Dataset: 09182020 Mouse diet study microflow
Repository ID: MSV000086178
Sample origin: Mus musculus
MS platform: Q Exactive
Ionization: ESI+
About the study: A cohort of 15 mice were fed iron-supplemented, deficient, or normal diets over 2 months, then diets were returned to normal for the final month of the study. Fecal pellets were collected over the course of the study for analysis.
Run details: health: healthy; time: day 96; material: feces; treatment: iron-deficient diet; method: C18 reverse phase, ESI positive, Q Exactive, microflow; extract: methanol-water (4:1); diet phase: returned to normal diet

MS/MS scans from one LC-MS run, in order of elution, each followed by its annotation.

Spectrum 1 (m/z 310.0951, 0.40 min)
133.0320:100[C5H9O2S+] 264.0899:54[C10H18NO5S+ (loss of CH2O2)] 264.1705:52 310.0963:35[precursor] 88.0400:24[C3H6NO2+] 118.0501:24[C4H8NO3+] 160.0606:23[C6H10NO4+] 84.0814:22[C5H10N+] 116.0708:22[C5H10NO2+] 162.0586:21[C6H12NO2S+] 114.0553:20[C5H8NO2+] 121.0288:16[C7H5O2+] 86.0970:16[C5H12N+] 204.0688:15[C8H14NO3S+]
Assignment: C11H20NO7S+; most likely C11H19NO7S as [M+H]+. No structure assigned. Class: Carboxylic acids and derivatives. (p = 0.97).
Possible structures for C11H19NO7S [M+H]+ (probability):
- 0.07 CSCCC(NC(CC(O)CC(=O)O)C(=O)O)C(=O)O (in silico)
- 0.04 CSCCC(NC(CCC(O)C(=O)O)C(=O)O)C(=O)O (in silico)
- 0.03 CSCCC(NC(C(=O)O)C(O)CCC(=O)O)C(=O)O (in silico)
- 0.86 not listed

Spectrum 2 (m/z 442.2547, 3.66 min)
228.1230:100[C11H18NO4+] 200.1281:80[C10H18NO3+] 116.0709:74[C5H10NO2+] 86.0970:58[C5H12N+] 215.1390:42[C10H19N2O3+] 327.1911:20[C16H27N2O5+] 182.1177:6[C10H16NO2+]
Assignment: C21H36N3O7+; most likely C21H35N3O7 as [M+H]+. No structure assigned. Class: Carboxylic acids and derivatives. (p = 0.98).
Possible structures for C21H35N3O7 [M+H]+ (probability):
- 0.07 CC(C)CC(NC(=O)CCCC(=O)O)C(=O)NC(C(=O)N1CCCC1C(=O)O)C(C)C (in silico)
- 0.04 CCC(C)C(NC(=O)CCCC(=O)O)C(=O)NC(C(=O)N1CCCC1C(=O)O)C(C)C (in silico)
- 0.04 COC(=O)CCC(=O)NC(CC(C)C)C(=O)NC(C(=O)N1CCCC1C(=O)O)C(C)C
- 0.85 not listed

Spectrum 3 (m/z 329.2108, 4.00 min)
329.2115:100[precursor] 254.2029:67[C19H26+•] 253.1951:64[C19H25+ (loss of C2H4O3)] 147.1170:29[C11H15+] 159.1171:19[C12H15+] 233.1177:15[C14H17O3+ (loss of C7H12)] 283.2056:13[C20H27O+ (loss of CH2O2)] 145.1012:12[C11H13+] 311.2009:11[C21H27O2+ (loss of H2O)] 265.1955:10[C20H25+ (loss of CH2O2 + H2O)] 135.1170:9[C10H15+] 121.1015:7[C9H13+] 133.1013:7[C10H13+] 239.1803:7[C18H23+ (loss of C3H6O3)]
Assignment: The ion is C21H29O3+. Class: Steroids and steroid derivatives. (p = 1.00)

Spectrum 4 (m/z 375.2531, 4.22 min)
339.2319:100[C23H31O2+ (loss of 2 H2O)] 321.2213:40[C23H29O+ (loss of 3 H2O)] 357.2425:37[C23H33O3+ (loss of H2O)] 95.0861:13[C7H11+] 250.1079:13 252.1874:12[C19H24+•] 303.2101:11 211.1486:9[C16H19+] 375.2556:9[precursor] 157.1011:8[C12H13+] 270.1979:8 159.1166:7[C12H15+] 297.1848:6[C20H25O2+ (loss of C3H10O2)] 311.2352:6
Assignment: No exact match. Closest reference: 3alpha,6beta,7beta,12alpha-Tetrahydroxy-5beta-cholan-24-oic Acid, CC(CCC(=O)O)C1CCC2C3C(O)C(O)C4CC(O)CCC4(C)C3CC(O)C12C ([M+H-2H2O]+ 389.2686), shifted by -14.0157 (-CH2). (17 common, 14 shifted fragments) That gives C23H35O4+. The scaffold is a hypothesis.

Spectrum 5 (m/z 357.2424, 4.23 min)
339.2321:100[C23H31O2+ (loss of H2O)] 321.2213:66[C23H29O+ (loss of 2 H2O)] 357.2425:64[precursor] 211.1489:18[C16H19+] 252.1886:14 279.2114:14[C21H27+ (loss of C2H6O3)] 95.0865:14[C7H11+] 159.1174:11[C12H15+] 303.2123:11[C23H27+ (loss of 3 H2O)] 157.1016:10[C12H13+] 297.2217:10[C21H29O+ (loss of C2H4O2)] 145.1012:9[C11H13+] 185.1331:9[C14H17+] 311.2364:9
Assignment: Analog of 9-acetyl-17-hydroxy-10,14-dimethyl-20-oxahexacyclo[11.9.0.0<2,10>.0<4,9>.0<14, 19>.0<19,21>]docosane (CC(=O)C12CCCCC1CC1C3CC4OC45CC(O)CCC5(C)C3CCC12C); mass difference -30.0470, -C2H6. (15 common, 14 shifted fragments) Likely C23H32O3, observed as [M+H]+. Treat the relationship as a lead only. Co-elutes with 4, which gives this ion as a fragment: possibly formed in the source.

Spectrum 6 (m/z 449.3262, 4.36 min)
395.2945:100[C27H39O2+ (loss of 3 H2O)] 271.2054:75[C19H27O+] 253.1951:52 413.3061:30[C27H41O3+ (loss of 2 H2O)] 255.2110:30[C19H27+] 159.1166:20[C12H15+] 239.1786:18 185.1328:15[C14H17+] 231.1741:15 95.0860:14[C7H11+] 107.0860:14[C8H11+] 211.1478:14[C16H19+] 145.1010:13[C11H13+] 81.0704:12
Assignment: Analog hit: 2b-Hydroxycholate | CC(CCC(=O)O)C1CCC2C3C(O)CC4CC(O)C(O)CC4(C)C3CC(O)C12C | [M+H-H2O]+ | delta +42.0470 | +C3H6. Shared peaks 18, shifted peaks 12. That gives C27H45O5+. Treat the relationship as a lead only.

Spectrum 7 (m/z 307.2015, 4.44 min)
182.1176:100[C10H16NO2+] 122.0966:35[C8H12N+] 247.1805:22[C15H23N2O+ (loss of C2H4O2)] 307.2016:15[precursor] 164.1070:12[C10H14NO+] 126.0914:6[C7H12NO+]
Assignment: Best ion formula, uncertain: C17H27N2O3+. (p = 0.51)

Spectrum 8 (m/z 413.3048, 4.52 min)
395.2944:100[C27H39O2+ (loss of H2O)] 95.0861:55[C7H11+] 253.1954:44[C19H25+] 413.3043:43[precursor] 211.1481:33[C16H19+] 288.1220:26 159.1172:25[C12H15+] 141.0910:24[C8H13O2+] 252.1873:20[C19H24+•] 145.1013:20[C11H13+] 271.2056:18[C19H27O+] 161.1326:16[C12H17+] 255.2113:16[C19H27+] 147.1171:15[C11H15+]
Assignment: The ion is C27H41O3+. Class: Steroids and steroid derivatives. (p = 1.00)

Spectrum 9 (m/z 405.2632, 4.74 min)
351.2320:100[C24H31O2+ (loss of 3 H2O)] 369.2424:68[C24H33O3+ (loss of 2 H2O)] 387.2534:56[C24H35O4+ (loss of H2O)] 323.2367:49[C23H31O+ (loss of CH6O4)] 405.2647:37[precursor] 305.2262:34[C23H29+] 333.2219:20[C24H29O+ (loss of H8O4)] 203.1063:18 209.1327:14[C16H17+] 341.2465:13 157.1018:13[C12H13+] 229.1581:9 145.1012:8[C11H13+] 159.1165:8[C12H15+]
Assignment: [M+H]+ of C24H36O5. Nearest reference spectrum 3a-7,12-diketo-cholanic-acid, CC(CCC(=O)O)C1CCC2C3C(=O)CC4CC(O)CCC4(C)C3CC(=O)C12C; the fit is partial, so an isomer is as likely. Class: Lipids and lipid-like molecules / Steroids and steroid derivatives.

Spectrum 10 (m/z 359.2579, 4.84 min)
341.2476:100[C23H33O2+ (loss of H2O)] 323.2369:16[C23H31O+ (loss of 2 H2O)] 213.1275:12[C15H17O+] 359.2582:11[precursor] 171.1169:11[C13H15+] 281.2265:11[C21H29+ (loss of C2H6O3)] 159.1169:11[C12H15+] 213.1632:8[C16H21+] 231.1381:8[C15H19O2+] 199.1482:7[C15H19+] 305.2262:6[C23H29+ (loss of 3 H2O)] 279.2108:6[C21H27+ (loss of C2H8O3)] 185.1328:5[C14H17+] 105.0703:5[C8H9+]
Assignment: Level 2: C23H38O5 | [M+H-2H2O]+ | CC(CC(=O)O)C1CCC2C3C(O)CC4CC(O)CCC4(C)C3CC(O)C12C

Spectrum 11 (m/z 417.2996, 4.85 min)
381.2786:100[C26H37O2+ (loss of 2 H2O)] 399.2891:64[C26H39O3+ (loss of H2O)] 107.0860:33[C8H11+] 363.2681:31[C26H35O+ (loss of 3 H2O)] 247.1692:30[C16H23O2+] 355.2641:27[C24H35O2+ (loss of C2H6O2)] 133.1015:26[C10H13+] 261.1853:24[C17H25O2+] 185.1329:24[C14H17+] 159.1171:23[C12H15+] 119.0857:23[C9H11+] 145.1011:22[C11H13+] 95.0862:21[C7H11+] 211.1486:21[C16H19+]
Assignment: Level 3: related to the [M+H]+ ion of 3a,7k-chenodeoxy-cholic-acid, CC(CCC(=O)O)C1CCC2C3C(=O)CC4CC(O)CCC4(C)C3CCC12C, with +C2H2 (+26.0157 Da). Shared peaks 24, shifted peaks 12. So [M+H]+ of C26H40O4. Most simply C2H2 more (two carbons and a double bond), position undetermined. The scaffold is a hypothesis.

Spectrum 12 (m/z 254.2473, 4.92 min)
254.2479:100[precursor] 224.2373:12[C15H30N+ (loss of CH2O)] 236.2377:11[C16H30N+ (loss of H2O)] 95.0862:7[C7H11+] 81.0705:5[C6H9+] 93.0703:4[C7H9+] 83.0861:3[C6H11+] 97.1016:3[C7H13+] 79.0549:2[C6H7+] 107.0858:2[C8H11+] 121.1013:2[C9H13+] 109.1017:2[C8H13+] 82.0657:2[C5H8N+] 135.1172:2[C10H15+]
Assignment: The ion is C16H32NO+. (p = 0.99)

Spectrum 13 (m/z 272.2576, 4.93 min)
254.2478:100[C16H32NO+ (loss of H2O)] 224.2374:16[C15H30N+ (loss of CH4O2)] 236.2371:13[C16H30N+ (loss of 2 H2O)] 95.0861:5[C7H11+] 81.0705:5[C6H9+]
Assignment: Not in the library, but it fragments like 1-(hydroxyamino)pentadecan-2-ol (CCCCCCCCCCCCCC(O)CNO) offset by +12.0000 = +C. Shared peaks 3, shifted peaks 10. Ion C16H34NO2+, neutral C16H33NO2. The scaffold is a hypothesis.

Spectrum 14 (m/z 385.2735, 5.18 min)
385.2736:100[precursor] 367.2632:81[C25H35O2+ (loss of H2O)] 266.2032:11[C20H26+•] 159.1171:9[C12H15+] 173.1322:9[C13H17+] 285.1845:8[C19H25O2+] 245.1535:8[C16H21O2+] 109.1016:8[C8H13+] 251.1793:7 145.1011:7[C11H13+] 101.0601:7[C5H9O2+] 95.0858:6[C7H11+] 105.0703:6[C8H9+] 349.2524:6[C25H33O+ (loss of 2 H2O)]
Assignment: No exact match. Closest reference: cholic acid, CC(CCC(=O)O)C1CCC2C3C(O)CC4CC(O)CCC4(C)C3CC(O)C12C ([M+H-2H2O]+ 373.2737), shifted by +12.0000 (+C). (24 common, 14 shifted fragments) Ion formula C25H37O3+. The scaffold is a hypothesis.

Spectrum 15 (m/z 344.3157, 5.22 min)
308.2946:100[C20H38NO+ (loss of 2 H2O)] 278.2846:23[C19H36N+ (loss of CH6O3)] 344.3183:17[precursor] 306.2802:13 326.3057:9[C20H40NO2+ (loss of H2O)] 288.2701:8 81.0707:6[C6H9+] 95.0863:6[C7H11+] 290.2838:5 291.2690:5[C20H35O+ (loss of 2 H2O + NH3)]
Assignment: C20H42NO3+; most likely C20H41NO3 as [M+H]+. No structure assigned. (p = 0.97)

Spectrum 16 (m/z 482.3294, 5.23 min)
428.2980:100[C27H42NOS+ (loss of 3 H2O)] 75.0270:97[C3H7S+] 446.3087:54[C27H44NO2S+ (loss of 2 H2O)] 337.2525:40[C24H33O+] 319.2429:23[C24H31+] 92.0534:19[C3H10NS+] 174.0945:16[C8H16NOS+] 380.2964:12[C26H38NO+] 209.1337:11[C16H17+] 213.1652:9 159.1175:9[C12H15+] 227.1435:7[C16H19O+] 223.1480:7[C17H19+] 107.0863:7[C8H11+]
Assignment: C27H48NO4S+; most likely C27H47NO4S as [M+H]+. No structure assigned. Class: Steroids and steroid derivatives. (p = 0.96).
Possible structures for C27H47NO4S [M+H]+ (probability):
- 0.45 CSCCNC(=O)CCC(C)C1CCC2C3C(O)CC4CC(O)CCC4(C)C3CC(O)C12C
- 0.14 CSCCNC(=O)CCC(C)C1CCC2C3C(O)C(O)C4CC(O)CCC4(C)C3CCC12C
- 0.03 CSCCNC(=O)CCC(C)C1C(O)CC2C3C(O)CC4CC(O)CCC4(C)C3CCC21C (in silico)
- 0.38 not listed

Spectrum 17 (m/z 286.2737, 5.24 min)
286.2741:100[precursor] 256.2635:40[C16H34NO+ (loss of CH2O)] 268.2635:30[C17H34NO+ (loss of H2O)] 240.2686:9[C16H34N+ (loss of CH2O2)] 95.0861:7[C7H11+] 81.0706:5[C6H9+] 250.2527:4[C17H32N+ (loss of 2 H2O)] 83.0861:3[C6H11+] 109.1016:3[C8H13+] 86.0606:2[C4H8NO+] 238.2528:2[C16H32N+ (loss of CH4O2)] 226.2527:2[C15H32N+ (loss of C2H4O2)]
Assignment: The ion is C17H36NO2+. (p = 1.00)

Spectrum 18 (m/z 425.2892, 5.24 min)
353.2477:100[C24H33O2+ (loss of H8O4)] 95.0860:38[C7H11+] 371.2585:37[C24H35O3+ (loss of 3 H2O)] 335.2371:36[C24H31O+ (loss of H10O5)] 407.2812:23[C24H39O5+ (loss of H2O)] 93.0703:21[C7H9+] 425.2912:21[precursor] 343.2636:16[C23H35O2+ (loss of CH6O4)] 213.1640:15 107.0859:14[C8H11+] 121.1013:14[C9H13+] 307.2423:13[C23H31+] 109.1018:13[C8H13+] 173.1320:12[C13H17+]
Assignment: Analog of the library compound (CC(CCC(=O)O)C1CCC2C3C(=O)C(O)C4CC(O)CCC4(C)C3CCC12C); mass difference +18.0106, +H2O. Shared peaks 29, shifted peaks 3. That gives C24H41O6+. Most simply water added: a hydrated form, or a less dehydrated ion of the same compound, position undetermined. The scaffold is a hypothesis.

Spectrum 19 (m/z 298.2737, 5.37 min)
95.0861:100[C7H11+] 81.0704:96[C6H9+] 245.2263:94[C18H29+ (loss of 2 H2O + NH3)] 97.1016:93[C7H13+] 83.0861:87[C6H11+] 298.2741:77[precursor] 263.2368:76[C18H31O+ (loss of H2O + NH3)] 109.1014:75[C8H13+] 111.1172:43[C8H15+] 133.1010:42[C10H13+] 147.1167:39[C11H15+] 123.1171:35[C9H15+] 161.1325:34[C12H17+] 107.0859:31[C8H11+]
Assignment: The ion is C18H36NO2+. Class: Fatty Acyls. (p = 1.00)

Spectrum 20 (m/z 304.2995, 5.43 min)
304.2998:100[precursor] 91.0548:35[C7H7+] 212.2373:24[C14H30N+ (loss of C7H8)]
Assignment: The ion is C21H38N+. Class: Benzene and substituted derivatives. (p = 1.00)

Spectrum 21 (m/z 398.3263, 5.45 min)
85.0290:100[C4H5O2+] 398.3252:68[precursor] 357.2788:7
Assignment: Level 3: CAR 16:1 | C23H43NO4 | [M+H]+.

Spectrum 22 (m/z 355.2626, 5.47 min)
355.2632:100[precursor] 309.2576:80[C23H33+ (loss of CH2O2)] 145.1012:40[C11H13+] 149.1324:15[C11H17+] 337.2527:14[C24H33O+ (loss of H2O)] 213.1640:10[C16H21+] 199.1481:8[C15H19+] 147.1169:6[C11H15+] 107.0859:6[C8H11+] 159.1169:6[C12H15+] 245.1538:6[C16H21O2+] 215.1796:6[C16H23+] 227.1792:6[C17H23+] 95.0859:5[C7H11+]
Assignment: The ion is C24H35O2+. Class: Steroids and steroid derivatives. Possibly formed in the source. (p = 1.00)

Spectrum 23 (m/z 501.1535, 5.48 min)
107.0496:100[C7H7O+] 407.1134:42[C23H19O7+ (loss of C6H6O)] 395.1119:38 195.0290:34[C9H7O5+] 313.0716:33[C17H13O6+] 271.0598:17[C15H11O5+] 301.0711:13[C16H13O6+] 289.0707:11[C15H13O6+] 151.0391:11[C8H7O3+] 259.0602:10[C14H11O5+] 255.0650:10[C15H11O4+] 177.0186:10[C9H5O4+] 183.0286:8[C8H7O5+] 123.0443:7[C7H7O2+]
Assignment: C29H25O8+; most likely C29H24O8 as [M+H]+. No structure assigned. Class: Diarylheptanoids. (p = 0.97).
Possible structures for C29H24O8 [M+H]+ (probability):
- 0.14 gericudranin D, O=C1c2c(O)c(Cc3ccc(O)cc3)c(O)c(Cc3ccc(O)cc3)c2OC(c2ccc(O)cc2)C1O
- 0.86 not listed

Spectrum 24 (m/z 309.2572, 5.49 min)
309.2577:100[precursor] 145.1014:41[C11H13+] 149.1327:12[C11H17+] 201.1641:9[C15H21+] 199.1481:8[C15H19+] 227.1804:7[C17H23+ (loss of C6H10)] 215.1785:6 213.1642:6[C16H21+ (loss of C7H12)] 147.1171:5[C11H15+] 161.1331:5[C12H17+] 107.0856:4[C8H11+] 93.0700:4[C7H9+] 291.2803:3 79.0548:3[C6H7+]
Assignment: The ion is C23H33+. Possibly formed in the source. (p = 0.95)

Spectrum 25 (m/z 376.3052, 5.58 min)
118.0502:100[C4H8NO3+] 376.3056:67[precursor] 358.2964:24[C20H40NO4+ (loss of H2O)] 340.2842:17 88.0398:11[C3H6NO2+] 282.2796:10[C18H36NO+ (loss of C2H6O4)] 310.2745:9[C19H36NO2+ (loss of CH6O3)] 312.2890:8 359.2258:8 76.0398:7[C2H6NO2+] 237.2211:6 97.1014:6[C7H13+] 81.0705:6[C6H9+] 219.2110:5
Assignment: C20H42NO5+; most likely C20H41NO5 as [M+H]+. No structure assigned. Class: Carboxylic acids and derivatives. (p = 0.99).
Possible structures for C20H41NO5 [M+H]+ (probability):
- 0.17 CCCCCCCCCCCCCCC(O)C(O)C(CO)NCC(=O)O (in silico)
- 0.83 not listed

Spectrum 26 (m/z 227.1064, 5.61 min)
227.1068:100[precursor] 117.0703:28[C9H9+] 149.0598:18[C9H9O2+ (loss of C6H6)] 91.0547:12[C7H7+] 121.0653:10[C8H9O+] 143.0858:8[C11H11+ (loss of C4H4O2)] 167.0856:8[C13H11+ (loss of C2H4O2)] 135.0445:6[C8H7O2+ (loss of C7H8)] 129.0701:5[C10H9+ (loss of C5H6O2)] 131.0858:5[C10H11+ (loss of C5H4O2)] 195.0807:5[C14H11O+ (loss of CH4O)] 212.0831:4[C14H12O2+•] 123.0445:4[C7H7O2+] 194.0731:4[C14H10O+•]
Assignment: The ion is C15H15O2+. (p = 1.00)

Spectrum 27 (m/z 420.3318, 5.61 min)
420.3326:100[precursor] 162.0762:48[C6H12NO4+] 116.0710:35[C5H10NO2+] 402.3218:20[C22H44NO5+ (loss of H2O)] 118.0867:14[C5H12NO2+] 118.0502:13[C4H8NO3+] 374.3264:10[C21H44NO4+ (loss of CH2O2)] 88.0398:10[C3H6NO2+] 144.0657:8[C6H10NO3+] 356.3165:7[C21H42NO3+ (loss of CH2O2 + H2O)] 102.0554:7[C4H8NO2+] 120.0658:6[C4H10NO3+] 384.3087:5 282.2799:4[C18H36NO+]
Assignment: C22H46NO6+; most likely C22H45NO6 as [M+H]+. No structure assigned. (p = 0.99).
Possible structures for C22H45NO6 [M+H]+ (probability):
- 0.18 CCCCCCCCCCCCCCC(O)C(O)C(CO)NC(C(=O)O)C(C)O (in silico)
- 0.82 not listed

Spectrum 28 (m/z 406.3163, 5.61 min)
406.3167:100[precursor] 148.0605:97[C5H10NO4+] 102.0555:35[C4H8NO2+] 130.0502:31[C5H8NO3+] 388.3055:23[C21H42NO5+ (loss of H2O)] 84.0450:23[C4H6NO+] 88.0400:14[C3H6NO2+] 118.0502:13[C4H8NO3+] 104.0707:12[C4H10NO2+] 106.0502:11[C3H8NO3+] 340.2859:10[C20H38NO3+ (loss of CH6O3)] 370.2953:9[C21H40NO4+ (loss of 2 H2O)] 342.3000:7[C20H40NO3+ (loss of CH2O2 + H2O)] 360.3105:6[C20H42NO4+ (loss of CH2O2)]
Assignment: C21H44NO6+; most likely C21H43NO6 as [M+H]+. No structure assigned. (p = 0.99)

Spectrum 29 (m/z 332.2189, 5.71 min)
332.2201:100[precursor] 91.0548:33[C7H7+] 240.2694:19 119.0859:6[C9H11+] 95.0864:4[C7H11+] 97.9124:3 116.1289:3
Assignment: The ion is C18H31NNaO3+. This ion alone may not settle the call. (p = 0.98)

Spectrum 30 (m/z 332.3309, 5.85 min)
332.3311:100[precursor] 91.0548:32[C7H7+] 240.2685:23[C16H34N+ (loss of C7H8)] 308.8698:1
Assignment: The ion is C23H42N+. Class: Benzene and substituted derivatives. (p = 1.00)

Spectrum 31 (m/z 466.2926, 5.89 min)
325.2738:100[C20H37O3+] 104.1076:14[C5H14NO+] 294.2792:8[C19H36NO+] 95.0863:6[C7H11+] 184.0735:5[C5H15NO4P+] 97.1016:5[C7H13+] 81.0705:5[C6H9+] 86.0970:5[C5H12N+] 448.2828:5[C22H43NO6P+ (loss of H2O)] 83.0862:5[C6H11+] 155.0097:5 135.1168:4[C10H15+]
Assignment: The ion is C22H45NO7P+. Class: Glycerophospholipids. (p = 1.00)

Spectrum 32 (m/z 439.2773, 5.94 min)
439.2780:100[precursor] 352.2456:14[C18H35NNaO4+ (loss of C3H5NO2)] 128.0320:11[C3H7NNaO3+] 421.2693:7[C21H38N2NaO5+ (loss of H2O)] 377.2750:2 334.2330:2 171.1174:1[C13H15+] 81.0705:1[C6H9+]
Assignment: C21H40N2NaO6+; most likely C21H40N2O6 as [M+Na]+. No structure assigned. Class: Carboxylic acids and derivatives. (p = 0.99).
Possible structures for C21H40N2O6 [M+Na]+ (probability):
- 0.07 CCCCCCCCCCCCCC(O)CC(=O)NCC(=O)NC(CO)C(=O)O (in silico)
- 0.05 CC(C)CCCCCCCCCCC(O)CC(=O)NCC(=O)NC(CO)C(=O)O (in silico)
- 0.88 not listed

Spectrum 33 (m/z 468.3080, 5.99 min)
313.2737:100[C19H37O3+] 327.2892:15[C20H39O3+] 76.0765:13[C3H10NO+] 95.0862:7[C7H11+] 450.2993:6[C22H45NO6P+ (loss of H2O)] 468.3076:5[precursor]
Assignment: The ion is C22H47NO7P+. Class: Glycerophospholipids. (p = 1.00)
